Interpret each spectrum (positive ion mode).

{"title": "S1", "precursorCharge": "1+", "selectedIonMz": 724.5280, "mz_values": [364.2621, 361.2748, 269.2272, 266.2850, 203.1800, 133.1015, 129.0550, 119.0858, 105.0700, 95.0855], "intensity_values": [40, 100, 9, 23, 20, 11, 11, 14, 9, 9], "label": ["C18H39NO4P+", "C23H37O3+", "C20H29+", "C18H36N+", "C15H23+", "C10H13+", "C6H9O3+", "C9H11+", "C8H9+", "C7H11+"]}
Annotation: Ion formula C41H75NO7P+; adduct and structure open. Class: Glycerophospholipids. RT 1219 s.

{"title": "S2", "precursorCharge": "1+", "selectedIonMz": 750.5429, "mz_values": [390.2774, 387.2901, 364.2615, 361.2744, 292.3006, 203.1799, 133.1014, 119.0856, 95.0854, 91.0541], "intensity_values": [35, 100, 19, 89, 18, 17, 14, 18, 14, 13], "label": ["C20H41NO4P+", "C25H39O3+", "C18H39NO4P+", "C23H37O3+", "C20H38N+", "C15H23+", "C10H13+", "C9H11+", "C7H11+", "C7H7+"]}
Annotation: Ion formula C43H77NO7P+; adduct and structure open. RT 1220 s.

{"title": "S3", "precursorCharge": "1+", "selectedIonMz": 782.5654, "mz_values": [782.5674, 723.4943, 599.5015, 577.5195, 467.2534, 441.2347, 185.0775, 184.0736, 146.9820, 95.0854], "intensity_values": [5, 14, 58, 49, 6, 2, 3, 27, 100, 2], "label": ["C42H82NNaO8P+ precursor", "C39H73NaO8P+ (loss of C3H9N)", "", "", "C23H41NaO6P+", "", "", "", "C2H5NaO4P+", ""]}
Annotation: [M+Na]+ of PC 34:1, C42H82NO8P. RT 1224 s.

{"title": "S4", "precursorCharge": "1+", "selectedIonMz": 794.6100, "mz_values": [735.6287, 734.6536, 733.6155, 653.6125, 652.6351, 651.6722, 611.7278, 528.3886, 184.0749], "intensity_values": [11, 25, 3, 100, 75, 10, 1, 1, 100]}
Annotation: [M+H]+ of PC O-38:5, C46H84NO7P (rule-based lipid annotation). RT 1246 s.

{"title": "S5", "precursorCharge": "1+", "selectedIonMz": 776.5596, "mz_values": [392.2933, 385.2748, 294.3159, 184.0737, 133.1014, 131.0859, 119.0857, 105.0699, 93.0698, 91.0541], "intensity_values": [24, 100, 16, 22, 5, 6, 7, 6, 7, 8], "label": ["C20H43NO4P+", "C25H37O3+", "C20H40N+", "C5H15NO4P+", "C10H13+", "C10H11+", "C9H11+", "C8H9+", "C7H9+", "C7H7+"]}
Annotation: Ion formula C45H79NO7P+; adduct and structure open. RT 1299 s.

{"title": "S6", "precursorCharge": "1+", "selectedIonMz": 702.5433, "mz_values": [390.2775, 364.2619, 339.2899, 313.2745, 266.2849, 265.2532, 135.1172, 121.1014, 109.1013, 95.0854], "intensity_values": [5, 15, 100, 29, 8, 3, 2, 2, 2, 3], "label": ["C20H41NO4P+", "C18H39NO4P+", "C21H39O3+", "C19H37O3+", "C18H36N+", "", "", "", "", ""]}
Annotation: C39H77NO7P+; most likely C39H76NO7P as [M+H]+. No structure assigned. RT 1306 s.

{"title": "S7", "precursorCharge": "1+", "selectedIonMz": 778.5753, "mz_values": [637.5568, 390.2773, 389.3059, 354.2795, 292.3006, 184.0738, 119.0856, 95.0854, 93.0698, 91.0541], "intensity_values": [37, 22, 100, 21, 12, 32, 10, 12, 11, 9], "label": ["C43H73O3+", "C20H41NO4P+", "C25H41O3+", "C24H36NO+", "C20H38N+", "C5H15NO4P+", "C9H11+", "C7H11+", "C7H9+", "C7H7+"]}
Annotation: Ion formula C45H81NO7P+; adduct and structure open. RT 1307 s.

{"title": "S8", "precursorCharge": "1+", "selectedIonMz": 778.5742, "mz_values": [418.3092, 392.2935, 387.2903, 361.2746, 294.3162, 133.1015, 119.0857, 95.0855, 93.0698, 91.0541], "intensity_values": [7, 22, 100, 15, 15, 8, 9, 8, 8, 8], "label": ["", "", "C25H39O3+", "C23H37O3+", "C20H40N+", "C10H13+", "C9H11+", "C7H11+", "C7H9+", "C7H7+"]}
Annotation: Ion formula C45H81NO7P+; adduct and structure open. RT 1317 s.

{"title": "S9", "precursorCharge": "1+", "selectedIonMz": 728.5589, "mz_values": [393.2972, 392.2936, 339.2896, 338.2780, 337.2747, 294.3162, 263.2377, 123.1171, 109.1013, 95.0855], "intensity_values": [3, 17, 3, 18, 100, 12, 3, 3, 3, 5], "label": ["", "", "", "", "C21H37O3+", "C20H40N+", "", "", "", "C7H11+"]}
Annotation: Ion formula C41H79NO7P+; adduct and structure open. RT 1325 s.

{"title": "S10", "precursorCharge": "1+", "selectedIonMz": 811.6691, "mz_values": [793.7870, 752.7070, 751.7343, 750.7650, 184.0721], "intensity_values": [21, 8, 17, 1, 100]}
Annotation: SM 42:3;O2, C47H91N2O6P, [M+H]+; sphingomyelin by its class-specific fragments. Sum composition; the individual chains are not resolved. RT 1347 s.

{"title": "S11", "precursorCharge": "1+", "selectedIonMz": 636.5563, "mz_values": [601.5187, 339.2897, 337.2744, 309.2798, 283.2639, 263.2366, 245.2264, 121.1008, 109.1014, 95.0855], "intensity_values": [32, 96, 100, 9, 13, 7, 6, 8, 7, 9], "label": ["C39H69O4+ (loss of H2O + NH3)", "C21H39O3+", "C21H37O3+", "C20H37O2+", "C18H35O2+", "C18H31O+", "C18H29+", "C9H13+", "C8H13+", "C7H11+"]}
Annotation: Head-group and chain ions give diacylglycerol: DG 18:1_18:2, C39H70O5, [M+NH4]+. Double-bond positions are not determined. RT 1349 s.

{"title": "S12", "precursorCharge": "1+", "selectedIonMz": 780.5898, "mz_values": [392.2933, 390.3094, 389.3062, 294.3161, 135.1172, 121.1014, 119.0858, 107.0856, 95.0855, 93.0699], "intensity_values": [19, 6, 100, 11, 3, 5, 3, 3, 5, 4], "label": ["", "", "C25H41O3+", "C20H40N+", "", "C9H13+", "", "", "C7H11+", ""]}
Annotation: Ion formula C45H83NO7P+; adduct and structure open. RT 1364 s.

{"title": "S13", "precursorCharge": "1+", "selectedIonMz": 804.5895, "mz_values": [420.3249, 385.2748, 322.3474, 185.0774, 184.0738, 131.0858, 119.0857, 95.0855, 93.0698, 91.0542], "intensity_values": [27, 100, 17, 10, 70, 6, 7, 6, 7, 7], "label": ["", "C25H37O3+", "C22H44N+", "", "C5H15NO4P+", "C10H11+", "C9H11+", "C7H11+", "C7H9+", "C7H7+"]}
Annotation: Ion formula C47H83NO7P+; adduct and structure open. RT 1368 s.

{"title": "S14", "precursorCharge": "1+", "selectedIonMz": 821.6506, "mz_values": [821.6527, 762.5785, 638.5857, 616.6043, 598.5931, 146.9821], "intensity_values": [2, 29, 100, 2, 3, 11], "label": ["C46H91N2NaO6P+ precursor", "C43H82NNaO6P+ (loss of C3H9N)", "", "", "", "C2H5NaO4P+"]}
Annotation: C46H91N2NaO6P+; most likely C46H91N2O6P as [M+Na]+. No structure assigned. RT 1370 s.

{"title": "S15", "precursorCharge": "1+", "selectedIonMz": 780.5906, "mz_values": [392.2930, 389.3058, 294.3158, 264.2691, 251.2568, 250.2533, 135.1171, 121.1012, 95.0853, 93.0696], "intensity_values": [20, 100, 17, 5, 9, 17, 5, 6, 6, 5], "label": ["C20H43NO4P+", "C25H41O3+", "C20H40N+", "C18H34N+", "", "C17H32N+", "C10H15+", "C9H13+", "C7H11+", "C7H9+"]}
Annotation: Ion formula C45H83NO7P+; adduct and structure open. RT 1376 s.

{"title": "S16", "precursorCharge": "1+", "selectedIonMz": 780.5906, "mz_values": [420.3251, 362.2782, 361.2747, 322.3477, 203.1800, 133.1015, 129.0550, 119.0857, 95.0855, 91.0542], "intensity_values": [48, 23, 100, 36, 24, 15, 15, 20, 12, 15], "label": ["", "", "C23H37O3+", "C22H44N+", "C15H23+", "C10H13+", "C6H9O3+", "C9H11+", "C7H11+", "C7H7+"]}
Annotation: Ion formula C45H83NO7P+; adduct and structure open. RT 1384 s.

{"title": "S17", "precursorCharge": "1+", "selectedIonMz": 638.5714, "mz_values": [603.5366, 339.2895, 311.2946, 309.2792, 297.2798, 283.2634, 265.2544, 247.2410, 109.1017, 95.0852], "intensity_values": [20, 100, 77, 4, 8, 75, 7, 4, 4, 6], "label": ["C39H71O4+ (loss of H2O + NH3)", "C21H39O3+", "C20H39O2+", "", "C19H37O2+", "C18H35O2+", "", "", "C8H13+", "C7H11+"]}
Annotation: diacylglycerol; DG 18:1_18:1; C39H72O5; [M+NH4]+. Chain lengths come from the fragments; sn-positions and double-bond positions are open. RT 1402 s.

{"title": "S18", "precursorCharge": "1+", "selectedIonMz": 835.6661, "mz_values": [835.6699, 777.6010, 776.5948, 653.6088, 652.6019, 630.6205, 612.6095, 146.9821], "intensity_values": [4, 2, 38, 6, 100, 2, 2, 11], "label": ["C47H93N2NaO6P+ precursor", "", "C44H84NNaO6P+ (loss of C3H9N)", "", "", "", "", "C2H5NaO4P+"]}
Annotation: [M+Na]+ of SM 42:2;O2, C47H93N2O6P. RT 1407 s.

{"title": "S19", "precursorCharge": "1+", "selectedIonMz": 766.6559, "mz_values": [604.6049, 588.6101, 586.5945, 340.3584, 282.2799, 265.2725, 264.2691, 252.2696, 250.2540, 236.2381], "intensity_values": [3, 4, 2, 3, 13, 13, 100, 14, 2, 3], "label": ["", "C40H78NO+", "", "", "C18H36NO+", "", "C18H34N+", "C17H34N+", "", ""]}
Annotation: C46H88NO7+; most likely C46H89NO8 as [M+H-H2O]+. No structure assigned. RT 1412 s.

{"title": "S20", "precursorCharge": "1+", "selectedIonMz": 668.6205, "mz_values": [312.2986, 311.2952, 284.2674, 283.2639], "intensity_values": [12, 100, 10, 99], "label": ["", "C20H39O2+", "", "C18H35O2+"]}
Annotation: Best ion formula, uncertain: C41H82NO5+. RT 1420 s.

{"title": "S21", "precursorCharge": "1+", "selectedIonMz": 628.6036, "mz_values": [628.6017, 610.5948, 411.3479, 383.3169, 282.2797, 280.2641, 264.2690, 262.2536, 252.2694, 250.2538], "intensity_values": [7, 5, 4, 3, 10, 20, 50, 100, 6, 12], "label": ["C42H78NO2+ precursor", "C42H76NO+ (loss of H2O)", "", "", "C18H36NO+", "C18H34NO+", "C18H34N+", "C18H32N+", "C17H34N+", "C17H32N+"]}
Annotation: [M+H-H2O]+ of Cer 42:3;O2, C42H79NO3 (rule-based lipid annotation). Only the total of carbons and double bonds is known. RT 1421 s.

{"title": "S22", "precursorCharge": "1+", "selectedIonMz": 780.6711, "mz_values": [618.6198, 602.6252, 600.6093, 354.3742, 282.2797, 266.2847, 265.2725, 264.2690, 252.2693, 250.2537], "intensity_values": [2, 5, 2, 3, 12, 1, 6, 100, 12, 11], "label": ["", "C41H80NO+", "", "", "C18H36NO+", "", "", "C18H34N+", "C17H34N+", "C17H32N+"]}
Annotation: C47H90NO7+; most likely C47H91NO8 as [M+H-H2O]+. No structure assigned. RT 1443 s.

{"title": "S23", "precursorCharge": "1+", "selectedIonMz": 808.6226, "mz_values": [448.3559, 361.2745, 350.3788, 203.1799, 133.1014, 129.0550, 119.0857, 105.0699, 95.0855, 91.0542], "intensity_values": [44, 100, 23, 18, 11, 10, 14, 8, 9, 9], "label": ["C24H51NO4P+", "C23H37O3+", "C24H48N+", "C15H23+", "C10H13+", "C6H9O3+", "C9H11+", "C8H9+", "C7H11+", "C7H7+"]}
Annotation: Ion formula C47H87NO7P+; adduct and structure open. Class: Glycerophospholipids. RT 1446 s.

{"title": "S24", "precursorCharge": "1+", "selectedIonMz": 837.6827, "mz_values": [837.6824, 779.6153, 778.6100, 655.6216, 654.6179, 632.6365, 614.6246, 146.9823], "intensity_values": [5, 8, 46, 15, 100, 2, 2, 11], "label": ["C47H95N2NaO6P+ precursor", "", "C44H86NNaO6P+ (loss of C3H9N)", "", "", "", "", "C2H5NaO4P+"]}
Annotation: C47H95N2NaO6P+; most likely C47H95N2O6P as [M+Na]+. No structure assigned. RT 1447 s.

{"title": "S25", "precursorCharge": "1+", "selectedIonMz": 837.6810, "mz_values": [837.6845, 779.6156, 778.6100, 655.6216, 654.6180, 632.6366, 614.6254, 146.9823], "intensity_values": [3, 7, 43, 14, 100, 2, 2, 11], "label": ["C47H95N2NaO6P+ precursor", "", "C44H86NNaO6P+ (loss of C3H9N)", "", "", "", "", "C2H5NaO4P+"]}
Annotation: C47H95N2NaO6P+; most likely C47H95N2O6P as [M+Na]+. No structure assigned. RT 1453 s.

{"title": "S26", "precursorCharge": "1+", "selectedIonMz": 640.5872, "mz_values": [640.5805, 622.6134, 313.3016, 312.2986, 311.2950, 285.2701, 284.2673, 283.2638, 255.2325], "intensity_values": [10, 2, 4, 14, 24, 3, 12, 100, 12], "label": ["", "", "", "", "C20H39O2+", "", "", "C18H35O2+", "C16H31O2+"]}
Annotation: Best ion formula, uncertain: C39H78NO5+. RT 1460 s.

{"title": "S27", "precursorCharge": "1+", "selectedIonMz": 794.6870, "mz_values": [632.6374, 616.6420, 614.6265, 368.3903, 283.2837, 282.2802, 265.2728, 264.2694, 253.2733, 252.2699], "intensity_values": [3, 5, 2, 3, 2, 13, 14, 100, 2, 13], "label": ["", "C42H82NO+", "", "", "", "C18H36NO+", "", "C18H34N+", "", "C17H34N+"]}
Annotation: C48H92NO7+; most likely C48H93NO8 as [M+H-H2O]+. No structure assigned. RT 1464 s.

{"title": "S28", "precursorCharge": "1+", "selectedIonMz": 648.6294, "mz_values": [648.6287, 630.6218, 300.2895, 298.2742, 282.2799, 280.2633, 264.2689, 262.2526, 252.2675, 109.1010], "intensity_values": [67, 15, 13, 16, 31, 19, 100, 12, 16, 6], "label": ["C42H82NO3+ precursor", "C42H80NO2+ (loss of H2O)", "C18H38NO2+", "C18H36NO2+", "C18H36NO+", "C18H34NO+", "C18H34N+", "C18H32N+", "", "C8H13+"]}
Annotation: Cer 18:1;O2/24:1, C42H81NO3, [M+H]+; ceramide by its class-specific fragments. Double-bond positions are not determined. RT 1468 s.

{"title": "S29", "precursorCharge": "1+", "selectedIonMz": 622.6138, "mz_values": [622.6117, 604.6068, 300.2908, 282.2795, 264.2690, 252.2688, 236.2389, 223.7942, 133.0866, 103.0391], "intensity_values": [55, 9, 26, 35, 100, 7, 12, 4, 6, 5], "label": ["C40H80NO3+ precursor", "", "C18H38NO2+", "C18H36NO+", "C18H34N+", "C17H34N+", "", "", "", "C4H7O3+"]}
Annotation: Level 3: Cer 18:1;O2/22:0 | C40H79NO3 | [M+H]+. Double-bond positions are not determined. RT 1470 s.

{"title": "S30", "precursorCharge": "1+", "selectedIonMz": 630.6185, "mz_values": [630.6210, 612.6097, 283.2640, 282.2798, 280.2640, 264.2690, 262.2537, 252.2694, 250.2537, 121.1014], "intensity_values": [2, 4, 1, 21, 6, 100, 30, 13, 4, 1], "label": ["C42H80NO2+ precursor", "", "", "C18H36NO+", "C18H34NO+", "C18H34N+", "C18H32N+", "C17H34N+", "", ""]}
Annotation: Ion formula C42H80NO2+; adduct and structure open. RT 1473 s.

{"title": "S31", "precursorCharge": "1+", "selectedIonMz": 794.6865, "mz_values": [669.6371, 632.6361, 616.6414, 614.6255, 602.6270, 368.3898, 282.2798, 266.2851, 264.2690, 252.2694], "intensity_values": [3, 3, 5, 2, 1, 3, 11, 1, 100, 11], "label": ["", "", "C42H82NO+", "", "", "", "C18H36NO+", "", "C18H34N+", "C17H34N+"]}
Annotation: C48H92NO7+; most likely C48H93NO8 as [M+H-H2O]+. No structure assigned. Class: Sphingolipids. RT 1474 s.

{"title": "S32", "precursorCharge": "1+", "selectedIonMz": 648.6298, "mz_values": [648.6279, 630.6204, 442.2968, 441.2960, 300.2915, 298.2742, 282.2794, 280.2639, 264.2693, 262.2533], "intensity_values": [100, 20, 25, 16, 28, 26, 27, 71, 34, 59], "label": ["C42H82NO3+ precursor", "C42H80NO2+ (loss of H2O)", "", "", "C18H38NO2+", "C18H36NO2+", "C18H36NO+", "C18H34NO+", "C18H34N+", "C18H32N+"]}
Annotation: Cer 42:2;O2, C42H81NO3, [M+H]+; ceramide by its class-specific fragments. RT 1477 s.

{"title": "S33", "precursorCharge": "1+", "selectedIonMz": 708.6148, "mz_values": [547.4737, 519.4423, 491.4109, 463.3796, 411.3478, 263.2378, 183.1749, 155.1434, 109.1013, 95.0855], "intensity_values": [14, 63, 67, 18, 100, 12, 12, 14, 13, 19], "label": ["C35H63O4+", "C33H59O4+", "C31H55O4+", "C29H51O4+", "C25H47O4+", "C18H31O+", "C12H23O+", "C10H19O+", "C8H13+", "C7H11+"]}
Annotation: [M+NH4]+ of TG 40:2, C43H78O6 (rule-based lipid annotation). Only the total of carbons and double bonds is known. RT 1479 s.

{"title": "S34", "precursorCharge": "1+", "selectedIonMz": 636.6295, "mz_values": [636.6357, 618.6201, 310.3111, 309.2795, 300.2906, 283.2639, 282.2801, 264.2693, 250.2519, 133.0867], "intensity_values": [100, 11, 34, 21, 35, 17, 24, 28, 8, 5], "label": ["C41H82NO3+ precursor", "C41H80NO2+ (loss of H2O)", "C20H40NO+", "C20H37O2+", "C18H38NO2+", "C18H35O2+", "C18H36NO+", "C18H34N+", "", ""]}
Annotation: Cer 18:1;O2/23:0, C41H81NO3, [M+H]+; ceramide by its class-specific fragments. Double-bond positions are not determined. RT 1495 s.

{"title": "S35", "precursorCharge": "1+", "selectedIonMz": 760.6467, "mz_values": [599.5050, 465.3951, 463.3795, 461.3639, 263.2377, 184.0738, 127.1120, 121.1015, 109.1013, 95.0855], "intensity_values": [50, 26, 100, 18, 13, 64, 17, 8, 14, 12], "label": ["C39H67O4+", "C29H53O4+", "C29H51O4+", "C29H49O4+", "C18H31O+", "", "C8H15O+", "C9H13+", "C8H13+", "C7H11+"]}
Annotation: Lipid: TG 44:4 (C47H82O6, [M+NH4]+). RT 1496 s.

{"title": "S36", "precursorCharge": "1+", "selectedIonMz": 399.2506, "mz_values": [381.3159, 299.1625, 296.2953, 267.1209, 243.1001, 199.0733, 143.0106, 125.0000, 101.0960, 98.9841], "intensity_values": [5, 22, 5, 3, 4, 100, 20, 5, 13, 10], "label": ["", "C12H28O6P+", "", "", "C8H20O6P+", "C6H16O5P+", "C2H8O5P+", "C2H6O4P+", "C6H13O+", "H4O4P+"]}
Annotation: C18H39O7P, [M+H]+: Tri(butoxyethyl)phosphate or an isomer (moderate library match). CCCCOCCOP(=O)(OCCOCCCC)OCCOCCCC. RT 1499 s.

{"title": "S37", "precursorCharge": "1+", "selectedIonMz": 684.6143, "mz_values": [495.4420, 467.4102, 439.3792, 411.3476, 211.2062, 183.1748, 155.1433, 123.1170, 109.1013, 95.0854], "intensity_values": [13, 100, 59, 11, 7, 18, 3, 4, 11, 13], "label": ["C31H59O4+", "C29H55O4+", "C27H51O4+", "C25H47O4+", "C14H27O+", "C12H23O+", "", "C9H15+", "C8H13+", "C7H11+"]}
Annotation: Lipid: TG 38:0 (C41H78O6, [M+NH4]+). Only the total of carbons and double bonds is known. RT 1513 s.

{"title": "S38", "precursorCharge": "1+", "selectedIonMz": 710.6301, "mz_values": [521.4579, 493.4268, 465.3953, 439.3794, 411.3478, 265.2532, 183.1749, 155.1434, 109.1013, 95.0855], "intensity_values": [82, 98, 16, 16, 100, 13, 16, 18, 14, 21], "label": ["C33H61O4+", "C31H57O4+", "C29H53O4+", "C27H51O4+", "C25H47O4+", "C18H33O+", "C12H23O+", "C10H19O+", "C8H13+", "C7H11+"]}
Annotation: [M+NH4]+ of TG 40:1, C43H80O6 (rule-based lipid annotation). RT 1517 s.

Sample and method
Mass spectrometer: LTQ Velos ETD
Method: LC-MS/MS lipidomics positive mode
Run type: pooled QC
Project: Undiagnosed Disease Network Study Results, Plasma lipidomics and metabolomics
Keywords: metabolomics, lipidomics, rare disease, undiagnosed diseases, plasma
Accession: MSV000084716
